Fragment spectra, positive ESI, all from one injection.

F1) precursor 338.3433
69.070 5 C5H9+
83.086 10 C6H11+
95.086 5 C7H11+
97.066 4 C6H9O+
97.102 8 C7H13+
100.076 4 C5H10NO+
109.102 4 C8H13+
111.117 4 C8H15+
114.092 4 C6H12NO+
135.117 4 C10H15+
303.305 7 C22H39+ (H2O + NH3 lost)
321.316 19 C22H41O+ (NH3 lost)
322.319 5
338.342 100 C22H44NO+ precursor
Annotation: Ion formula C22H44NO+; adduct and structure open. Class: Fatty Acyls. It comes off at 16.9 min.

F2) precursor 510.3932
71.073 1
86.097 18 C5H12N+
87.100 1
98.984 2 H4O4P+
104.107 100 C5H14NO+
105.110 5
125.000 24 C2H6O4P+
166.063 7 C5H13NO3P+
184.073 47 C5H15NO4P+
185.077 3
510.392 98 C26H57NO6P+ precursor
Annotation: LPC O-18:0, C26H56NO6P, [M+H]+ (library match). Branching and the place of the chain on the backbone are not determined. (ether lysophosphatidylcholine). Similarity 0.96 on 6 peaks. It comes off at 12.2 min.

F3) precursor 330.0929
86.097 7 C5H12N+
100.112 96 C6H14N+
101.115 4
111.092 5 C6H11N2+
128.118 20 C6H14N3+
138.066 4 C6H8N3O+
139.050 11
142.134 16 C7H16N3+
156.076 10
159.160 100 C7H19N4+
160.163 6
171.939 24 C5H3BrNO+
173.937 23
330.092 67 C12H21BrN5O+ precursor
Annotation: Ion C12H21BrN5O+, likely [M+H]+ of C12H20BrN5O; structure open. Class: Carboxylic acids and derivatives. It comes off at 5.5 min.
Candidates for C12H20BrN5O [M+H]+, with the chance of each: CN(CCCCCNC(=N)N)C(=O)c1cc(Br)c[nH]1 (in silico): 0.07; CN(CCCCCNC(=O)c1cc(Br)c[nH]1)C(=N)N (in silico): 0.06; none of these: 0.87

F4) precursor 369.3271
121.101 5 C9H13+
178.159 12 C12H20N+
192.175 23 C13H22N+
204.175 5 C14H22N+
369.326 100 C25H41N2+ precursor
Annotation: Ion C25H41N2+, likely [M+H]+ of C25H40N2; structure open. It comes off at 8.1 min.
Candidates for C25H40N2 [M+H]+, with the chance of each: Haliclonadiamine, C1=CC2C(CC3CCCCC32)NCCCNC2CC3CCCCC3C2C=C1: 0.07; 1,4-bis(2-adamantyl)-1,4-diazepane, C1CN(C2C3CC4CC(C3)CC2C4)CCN(C2C3CC4CC(C3)CC2C4)C1: 0.05; 1,3-bis(1-tricyclo[5.3.1.03,9]undecanyl)imidazolidine, C1CC2CC3CC(N4CCN(C56CC7CCCC(C5)C(C7)C6)C4)(C2)CC3C1: 0.05; none of these: 0.83

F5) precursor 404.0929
110.060 29
120.055 99
126.066 29
137.058 35 C6H8F3+
137.082 71 C5H13O4+
140.082 13
152.082 100 C7H10N3O+
169.108 19
308.014 25
310.012 22
340.040 52
342.038 49
372.066 25 C15H13F3N3O3S+ (CH4O lost)
374.065 22
Annotation: C16H17F3N3O4S+ fits the precursor and fragments; [M+H]+ of C16H16F3N3O4S. Structure not assigned. It comes off at 5.4 min.

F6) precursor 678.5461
71.086 12
83.086 4
85.102 17
95.086 4 C7H11+
97.102 3 C7H13+
99.118 5
109.102 3 C8H13+
113.133 4
184.073 7 C5H15NO4P+
523.508 100 C34H67O3+
524.512 37
525.514 6
535.508 7
678.543 100 C37H77NO7P+ precursor
Annotation: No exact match. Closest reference: PC 30:0 ([M+H]+ 706.5381), shifted by -27.9949 (-CO). That gives C37H76NO7P ([M+H]+). The scaffold is a hypothesis. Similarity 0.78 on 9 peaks. It comes off at 17.2 min.

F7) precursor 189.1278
141.070 13 C11H9+ (C2H8O lost)
156.093 24
159.117 3 C12H15+ (CH2O lost)
171.117 27 C13H15+ (H2O lost)
172.120 4
189.127 100 C13H17O+ precursor
Annotation: Ion C13H17O+, likely [M+H]+ of C13H16O; structure open. It comes off at 8.6 min.

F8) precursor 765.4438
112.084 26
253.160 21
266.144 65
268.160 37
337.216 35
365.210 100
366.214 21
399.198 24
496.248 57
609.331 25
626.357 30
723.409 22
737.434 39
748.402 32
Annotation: No annotation. It comes off at 6.0 min.

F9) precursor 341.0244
97.040 11 C4H5N2O+
98.060 8 C5H8NO+
110.060 99 C6H8NO+
121.040 10 C6H5N2O+
127.087 22 C6H11N2O+
141.066 39 C6H9N2O2+
152.082 16 C7H10N3O+
153.066 100 C7H9N2O2+
169.145 7
170.092 62 C7H12N3O2+
171.939 14 C5H3BrNO+
173.937 13
212.965 11 C7H6BrN2O+
214.963 10
Annotation: Ion C12H14BrN4O3+, likely [M+H]+ of C12H13BrN4O3; structure open. It comes off at 5.4 min.

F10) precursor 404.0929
110.060 25
120.055 84
126.066 34
137.058 29 C6H8F3+
137.082 68 C5H13O4+
140.081 12 C6H10N3O+
152.082 100 C7H10N3O+
169.108 20
308.014 26
310.012 24
340.041 56
342.038 52
372.066 27 C15H13F3N3O3S+ (CH4O lost)
374.065 26
Annotation: C16H17F3N3O4S+ fits the precursor and fragments; [M+H]+ of C16H16F3N3O4S. Structure not assigned. It comes off at 5.4 min.

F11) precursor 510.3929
86.097 18 C5H12N+
98.985 2 H4O4P+
104.107 100 C5H14NO+
105.111 4
125.000 22 C2H6O4P+
166.063 5 C5H13NO3P+
184.073 46 C5H15NO4P+
185.077 2
510.392 88 C26H57NO6P+ precursor
Annotation: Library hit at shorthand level: LPC O-18:0 | C26H56NO6P | [M+H]+. Class: ether lysophosphatidylcholine. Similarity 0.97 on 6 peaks. It comes off at 12.2 min.

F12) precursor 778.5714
86.097 4
146.982 6 C2H5NaO4P+
184.073 100
185.077 8
264.268 7
265.252 4
282.279 12 C18H36NO+
300.290 5 C18H38NO2+
584.523 5
602.532 20
603.537 7
775.605 4
776.612 13
778.565 9 C43H82NNaO7P+ precursor
Annotation: Ion formula C43H82NNaO7P+; adduct and structure open. Class: Glycerophospholipids. Another ion of the same compound would help confirm this. It comes off at 16.6 min.

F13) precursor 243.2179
72.081 7 C4H10N+
113.096 8 C7H13O+
114.103 9 C5H12N3+
183.186 4 C11H23N2+ (CH4N2O lost)
184.169 16 C11H22NO+ (CH5N3 lost)
226.191 11 C12H24N3O+ (NH3 lost)
243.218 100 C12H27N4O+ precursor
Annotation: Ion C12H27N4O+, likely [M+H]+ of C12H26N4O; structure open. It comes off at 5.4 min.

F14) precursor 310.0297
68.050 1 C4H6N+
80.050 14 C5H6N+
96.056 3 C4H6N3+
110.071 17 C5H8N3+ (*C=Cc1c[nH]c(N)n1)
122.071 100 C6H8N3+ (*CC=Cc1c[nH]c(N)n1)
122.155 1
123.074 4
139.098 5 C6H11N4+ (*NCC=Cc1c[nH]c(N)n1)
171.939 4 C5H3BrNO+ (*C(=O)c1cc(Br)c[nH]1)
173.937 3
310.030 8 C11H13BrN5O+ precursor
Annotation: [M+H]+, C11H12BrN5O, Nc1nc(C=CCNC(=O)c2cc(Br)c[nH]2)c[nH]1, N-[3-(2-amino-1H-imidazol-5-yl)prop-2-enyl]-4-bromo-1H-pyrrole-2-carboxamide [level 2]. Compound class: Organic acids and derivatives / Carboxylic acids and derivatives. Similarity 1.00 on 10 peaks. It comes off at 4.7 min.

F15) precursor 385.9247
171.055 22 C10H7N2O+
186.066 19 C10H8N3O+
201.077 20 C10H9N4O+
228.087 50
249.973 65 C8H5BrN5+
263.977 31 C10H7BrN3O+
267.000 24
277.980 25
278.987 23 C10H8BrN4O+
305.998 25 C11H9BrN5O+ (HBr lost)
307.006 19
328.891 100 C10H7Br2N2O+ (CH3N3 lost)
330.890 57
385.924 54 C11H10Br2N5O+ precursor
Annotation: Ion C11H10Br2N5O+, likely [M+H]+ of C11H9Br2N5O; structure open. It comes off at 5.0 min.
Candidates for C11H9Br2N5O [M+H]+, with the chance of each: Stevensine, Nc1nc(C2=CCNC(=O)c3[nH]c(Br)c(Br)c32)c[nH]1: 0.26; N=c1[nH]cc(C2=CCNC(=O)c3[nH]cc(Br)c32)n1Br: 0.05; none of these: 0.69

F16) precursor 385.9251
171.055 21 C10H7N2O+
186.066 14 C10H8N3O+
201.077 15 C10H9N4O+
228.088 36
249.974 65 C8H5BrN5+
251.972 15
263.977 22 C10H7BrN3O+
267.000 22
277.980 19
278.987 25 C10H8BrN4O+
305.999 19 C11H9BrN5O+ (HBr lost)
328.892 100 C10H7Br2N2O+ (CH3N3 lost)
330.890 55
385.924 47 C11H10Br2N5O+ precursor
Annotation: Ion C11H10Br2N5O+, likely [M+H]+ of C11H9Br2N5O; structure open. It comes off at 4.9 min.
Candidates for C11H9Br2N5O [M+H]+, with the chance of each: Stevensine, Nc1nc(C2=CCNC(=O)c3[nH]c(Br)c(Br)c32)c[nH]1: 0.26; N=c1[nH]cc(C2=CCNC(=O)c3[nH]cc(Br)c32)n1Br: 0.05; none of these: 0.69

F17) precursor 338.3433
69.071 4 C5H9+
83.086 8 C6H11+
93.071 4 C7H9+
95.086 6 C7H11+
97.065 4 C6H9O+
97.102 9 C7H13+
100.076 4 C5H10NO+
114.092 4 C6H12NO+
121.101 4 C9H13+
135.117 4 C10H15+
303.305 8 C22H39+ (H2O + NH3 lost)
321.315 18 C22H41O+ (NH3 lost)
322.319 4
338.342 100 C22H44NO+ precursor
Annotation: Ion formula C22H44NO+; adduct and structure open. Class: Fatty Acyls. It comes off at 16.8 min.

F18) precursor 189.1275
91.054 7 C7H7+ (C6H10O lost)
105.070 5 C8H9+ (C5H8O lost)
130.078 5
141.070 21 C11H9+ (C2H8O lost)
145.101 5 C11H13+ (C2H4O lost)
155.085 5 C12H11+ (CH6O lost)
156.093 32
157.097 5
159.080 7 C11H11O+ (C2H6 lost)
159.117 6 C12H15+ (CH2O lost)
171.117 32 C13H15+ (H2O lost)
172.120 6
189.127 100 C13H17O+ precursor
Annotation: Ion formula C13H17O+; adduct and structure open. It comes off at 8.6 min.

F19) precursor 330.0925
86.097 5 C5H12N+
100.112 79 C6H14N+
101.115 4
111.092 5 C6H11N2+
125.107 2
128.118 17 C6H14N3+
138.066 4 C6H8N3O+
142.134 15 C7H16N3+
143.944 2
159.160 100 C7H19N4+
160.163 5
171.939 13 C5H3BrNO+
173.937 12
330.092 73 C12H21BrN5O+ precursor
Annotation: Ion C12H21BrN5O+, likely [M+H]+ of C12H20BrN5O; structure open. Class: Carboxylic acids and derivatives. It comes off at 5.5 min.
Candidates for C12H20BrN5O [M+H]+, with the chance of each: CN(CCCCCNC(=N)N)C(=O)c1cc(Br)c[nH]1 (in silico): 0.07; CN(CCCCCNC(=O)c1cc(Br)c[nH]1)C(=N)N (in silico): 0.06; none of these: 0.87

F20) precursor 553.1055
120.055 21 C6H6N3+
122.071 12 C6H8N3+
137.082 38 C6H9N4+
162.077 16 C7H8N5+
176.081 15 C9H10N3O+
187.050 15 C10H7N2O2+
217.072 31
229.071 16
246.098 83 C11H12N5O2+
320.124 25
337.151 18
353.146 23 C16H17N8O2+
365.146 58 C17H17N8O2+
553.104 100 C22H22BrN10O3+ precursor
Annotation: Ion C22H22BrN10O3+, likely [M+H]+ of C22H21BrN10O3; structure open. Class: Pyrroloazepines. It comes off at 5.1 min.
Candidates for C22H21BrN10O3 [M+H]+, with the chance of each: N=C1NC(=C2CCNC(=O)c3[nH]ccc32)C(=O)N1c1[nH]c(=N)[nH]c1C=CCNC(=O)c1cc(Br)c[nH]1: 0.11; stylissazole C, N=c1[nH]cc(C2NC3=NC(=C4CCNC(=O)c5[nH]ccc54)C(=O)N3C2CNC(=O)c2cc(Br)c[nH]2)[nH]1: 0.05; none of these: 0.84

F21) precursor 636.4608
86.097 4
184.073 100 C5H15NO4P+
185.075 5
636.460 28 C33H67NO8P+ precursor
Annotation: [M+H]+ of PC 25:0, C33H66NO8P. It comes off at 13.3 min.

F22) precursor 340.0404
95.061 8 C5H7N2+
110.060 21 C6H8NO+
120.055 20 C6H6N3+
127.086 12 C6H11N2O+
137.058 9
137.082 63 C6H9N4+
152.081 100 C7H10N3O+
153.084 7
154.097 6 C7H12N3O+
169.108 40 C7H13N4O+
171.124 6
308.014 9 C11H11BrN5O+ (CH4O lost)
310.012 9
340.040 34 C12H15BrN5O2+ precursor
Annotation: Ion C12H15BrN5O2+, likely [M+H]+ of C12H14BrN5O2; structure open. It comes off at 5.0 min.

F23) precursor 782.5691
86.097 15 C5H12N+
95.086 4 C7H11+
146.982 63 C2H5NaO4P+
184.074 100
185.078 5
204.043 4
327.290 6 C20H39O3+
523.509 16 C34H67O3+
524.514 4
577.520 8
578.523 3
599.502 10
600.505 5 C33H72NNaO4P+
782.567 61 C42H82NNaO8P+ precursor
Annotation: Ion formula C42H82NNaO8P+; adduct and structure open. Class: Glycerophospholipids. It comes off at 16.5 min.

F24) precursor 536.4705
81.071 5 C6H9+
85.029 70 C4H5O2+
86.033 3
95.087 3 C7H11+
144.102 7 C7H14NO2+
536.468 100 C33H62NO4+ precursor
Annotation: Ion formula C33H62NO4+; adduct and structure open. Class: Fatty Acyls. It comes off at 16.5 min.

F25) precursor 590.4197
81.071 4 C6H9+
95.086 9 C7H11+
97.102 4 C7H13+
107.086 4
109.102 6 C8H13+
119.086 4
129.055 11 C6H9O3+
133.102 5 C10H13+
216.064 3
357.353 6 C26H45+
449.400 100 C29H53O3+
450.403 31
451.405 5
590.419 20 C31H61NO7P+ precursor
Annotation: Ion formula C31H61NO7P+; adduct and structure open. Class: Glycerophospholipids. It comes off at 15.8 min.

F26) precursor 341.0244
78.034 7 C5H4N+
97.040 11 C4H5N2O+
110.060 94 C6H8NO+
121.040 11 C6H5N2O+
127.086 24 C6H11N2O+
141.066 35 C6H9N2O2+
152.082 12 C7H10N3O+
153.066 100 C7H9N2O2+
169.145 15
170.092 67 C7H12N3O2+
171.939 13 C5H3BrNO+
173.937 10
212.966 12 C7H6BrN2O+
214.963 11
Annotation: Ion C12H14BrN4O3+, likely [M+H]+ of C12H13BrN4O3; structure open. It comes off at 5.3 min.

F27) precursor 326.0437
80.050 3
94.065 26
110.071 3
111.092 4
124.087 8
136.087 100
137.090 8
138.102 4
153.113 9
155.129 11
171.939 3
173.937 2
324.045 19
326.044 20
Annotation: No annotation. It comes off at 5.2 min.

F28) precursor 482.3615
86.097 15 C5H12N+
98.984 2 H4O4P+
104.107 85 C5H14NO+
105.111 4
125.000 22 C2H6O4P+
166.063 6 C5H13NO3P+
184.073 39 C5H15NO4P+
185.077 2
482.361 100 C24H53NO6P+ precursor
Annotation: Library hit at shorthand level: LPC O-16:0 | C24H52NO6P | [M+H]+. The spectrum gives chain length, not branching or attachment site. Belongs to ether lysophosphatidylcholine. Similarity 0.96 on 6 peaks. It comes off at 10.1 min.

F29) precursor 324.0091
68.050 17 C4H6N+
132.068 57
136.050 95 C6H6N3O+
153.077 81 C6H9N4O+
153.113 20
155.129 14
158.048 21
202.061 17 C10H8N3O2+
203.069 100
224.966 15 C8H6BrN2O+ (C3H5N3O lost)
236.966 14 C9H6BrN2O+ (C2H5N3O lost)
246.075 24
281.987 19 C10H9BrN3O2+ (CH2N2 lost)
324.009 22 C11H11BrN5O2+ precursor
Annotation: Ion C11H11BrN5O2+, likely [M+H]+ of C11H10BrN5O2; structure open. It comes off at 4.8 min.

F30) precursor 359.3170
71.086 8 C5H11+
81.071 9 C6H9+
85.102 14 C6H13+
95.086 29 C7H11+
97.101 13 C7H13+
109.101 21 C8H13+
111.117 8 C8H15+
123.117 10 C9H15+
137.133 7 C10H17+
267.268 73 C18H35O+ (C3H8O3 lost)
268.272 13
285.278 9 C18H37O2+ (C3H6O2 lost)
341.305 100 C21H41O3+ (H2O lost)
342.308 27
Annotation: Tentative: MG 18:0 (C21H42O4, [M+H]+). The spectrum gives chain length, not branching or attachment site. Compound class: monoacylglycerol. It comes off at 15.3 min.

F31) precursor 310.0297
80.050 14 C5H6N+
96.056 3 C4H6N3+
110.071 16 C5H8N3+ (*C=Cc1c[nH]c(N)n1)
122.071 100 C6H8N3+ (*CC=Cc1c[nH]c(N)n1)
123.074 5
139.098 4 C6H11N4+ (*NCC=Cc1c[nH]c(N)n1)
171.939 4 C5H3BrNO+ (*C(=O)c1cc(Br)c[nH]1)
173.937 4
310.030 7 C11H13BrN5O+ precursor
Annotation: Neutral formula C11H12BrN5O ([M+H]+); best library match N-[3-(2-amino-1H-imidazol-5-yl)prop-2-enyl]-4-bromo-1H-pyrrole-2-carboxamide, SMILES Nc1nc(C=CCNC(=O)c2cc(Br)c[nH]2)c[nH]1. Class: Carboxylic acids and derivatives. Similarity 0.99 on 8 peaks. It comes off at 4.7 min.

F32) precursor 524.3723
86.097 13 C5H12N+
104.107 52 C5H14NO+
105.110 3
125.000 14 C2H6O4P+
166.063 3
184.074 100 C5H15NO4P+
185.077 5
341.305 4
524.371 72 C26H55NO7P+ precursor
Annotation: LPC 18:0, C26H54NO7P, [M+H]+; lysophosphatidylcholine by its class-specific fragments. The spectrum gives chain length, not branching or attachment site. It comes off at 11.9 min.

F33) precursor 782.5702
86.097 12 C5H12N+
95.087 4
146.982 75 C2H5NaO4P+
184.074 100
185.077 4
204.042 4
327.290 4
523.510 18 C34H67O3+
524.512 6
577.520 8
578.525 5
599.503 10
600.506 4
782.567 63 C42H82NNaO8P+ precursor
Annotation: Ion formula C42H82NNaO8P+; adduct and structure open. Class: Glycerophospholipids. It comes off at 16.5 min.

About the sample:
Organism or sample type: Axinella (sponge)
This injection: method: C18 reversed phase, positive ESI, Bruker ImpactII Qq-TOF; extract: dichloromethane-methanol (1:1); material: frozen sponge tissue; setting: Solomon Islands
Title: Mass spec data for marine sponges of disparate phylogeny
